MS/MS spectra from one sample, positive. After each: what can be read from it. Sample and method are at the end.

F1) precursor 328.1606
75.0444	100 = C3H7O2+
83.0494	13 = C5H7O+
85.0286	28 = C4H5O2+
87.0442	7 = C4H7O2+
95.0492	2
97.0285	5 = C5H5O2+
99.0443	3
101.0599	13 = C5H9O2+
111.0442	15 = C6H7O2+
113.0599	2
127.0393	6 = C6H7O3+
129.0548	23 = C6H9O3+
147.0655	11 = C6H11O4+
155.0341	2
183.0656	7 = C9H11O4+
239.0910	4 = C12H15O5+ (loss of H11NO4)
257.1026	5 = C12H17O6+ (loss of H9NO3)
275.1122	2
293.1245	6 = C12H21O8+ (loss of H2O + NH3)
310.0934	2
310.1331	2
311.1220	3
Ion C12H26NO9+, likely [M+NH4]+ of C12H22O9; structure open. Eluted at 0.8 min.

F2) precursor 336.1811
83.0497	2 = C5H7O+
85.0290	2 = C4H5O2+
99.0443	2 = C5H7O2+
101.0602	5 = C5H9O2+
110.0605	2 = C6H8NO+
111.0444	3 = C6H7O2+
126.0550	2 = C6H8NO2+
127.0395	2 = C6H7O3+
128.0712	2 = C6H10NO2+
138.0560	2 = C7H8NO2+
160.0978	5 = C7H14NO3+
273.1497	2 = C17H21O3+ (loss of CH5NO2)
290.1438	2
301.0914	2
301.1451	3
304.1035	2
318.1032	2
318.1404	4
318.1757	3
319.1235	2
319.1572	3
336.1823	100 = C18H26NO5+ (precursor)
The ion is C18H26NO5+. Eluted at 0.9 min.
Candidates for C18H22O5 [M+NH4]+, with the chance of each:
- 0.24 Zearalenone, CC1CCCC(=O)CCCC=Cc2cc(O)cc(O)c2C(=O)O1
- 0.07 Eurycolactone D, CC1CC(=O)C2(C)C1=CC(=O)C1(C)C3C(=O)OC(C3C)C(O)C21
- 0.69 something else

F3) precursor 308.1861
85.0287	1 = C4H5O2+
97.0647	1 = C6H9O+
98.0602	1 = C5H8NO+
99.0442	1 = C5H7O2+
110.0603	2 = C6H8NO+
111.0441	2 = C6H7O2+
126.0553	2 = C6H8NO2+
127.0390	1 = C6H7O3+
135.0443	5 = C8H7O2+
138.0552	2 = C7H8NO2+
152.0708	1 = C8H10NO2+
180.0657	1 = C9H10NO3+
181.0498	1 = C9H9O4+
195.0660	1 = C10H11O4+
198.0761	1 = C9H12NO4+
233.0381	2
272.1133	1
276.1075	1
290.1468	1
290.1761	2 = C17H24NO3+ (loss of H2O)
291.1334	3
308.1862	100 = C17H26NO4+ (precursor)
The ion is C17H26NO4+. Eluted at 0.8 min.

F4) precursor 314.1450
75.0444	13 = C3H7O2+
85.0286	32 = C4H5O2+
87.0442	42 = C4H7O2+
97.0286	100 = C5H5O2+
99.0442	13 = C5H7O2+
103.0391	7 = C4H7O3+
111.0442	14 = C6H7O2+
115.0391	47 = C5H7O3+
117.0548	7 = C5H9O3+
127.0392	11 = C6H7O3+
129.0548	13 = C6H9O3+
133.0497	34 = C5H9O4+
136.0620	69
139.0392	7 = C7H7O3+
147.0654	13 = C6H11O4+
159.0655	7 = C7H11O4+
169.0497	34 = C8H9O4+
211.0604	15 = C10H11O5+
229.0708	9 = C10H13O6+ (loss of CH11NO3)
243.0861	8 = C11H15O6+ (loss of H9NO3)
247.0816	8 = C10H15O7+ (loss of CH9NO2)
279.1060	7
Ion C11H24NO9+, likely [M+NH4]+ of C11H20O9; structure open. Eluted at 0.9 min.

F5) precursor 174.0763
82.0290	2
83.0131	1
84.0446	2
86.0602	15 = C4H8NO+ (loss of C3H4O3)
88.0758	10 = C4H10NO+ (loss of C3H2O3)
96.0445	18 = C5H6NO+ (loss of C2H6O3)
97.0286	2
98.0603	4 = C5H8NO+ (loss of C2H4O3)
100.0393	12 = C4H6NO2+ (loss of C3H6O2)
110.0600	2
111.0441	2
113.9637	3
114.0551	28 = C5H8NO2+ (loss of C2H4O2)
126.0550	2
128.0707	100 = C6H10NO2+ (loss of CH2O2)
129.9529	1
131.9742	1
132.0656	63 = C5H10NO3+ (loss of C2H2O)
142.0500	17 = C6H8NO3+ (loss of CH4O)
146.0604	1
156.0656	30 = C7H10NO3+ (loss of H2O)
174.0759	13 = C7H12NO4+ (precursor)
Ion C7H12NO4+, likely [M+H]+ of C7H11NO4; structure open. Likely class: Carboxylic acids and derivatives. Eluted at 0.8 min.

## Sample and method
Source given for the study: environmental samples
MS platform: Q Exactive
Preparation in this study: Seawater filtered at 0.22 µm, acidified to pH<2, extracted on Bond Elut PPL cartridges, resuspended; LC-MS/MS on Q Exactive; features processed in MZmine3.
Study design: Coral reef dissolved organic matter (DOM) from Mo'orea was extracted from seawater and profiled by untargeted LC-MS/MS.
Material: seawater DOM (PPL extract)
Setting: coral reef, Mo'orea
Method: Q Exactive LC-MS/MS, PPL extract
Dataset: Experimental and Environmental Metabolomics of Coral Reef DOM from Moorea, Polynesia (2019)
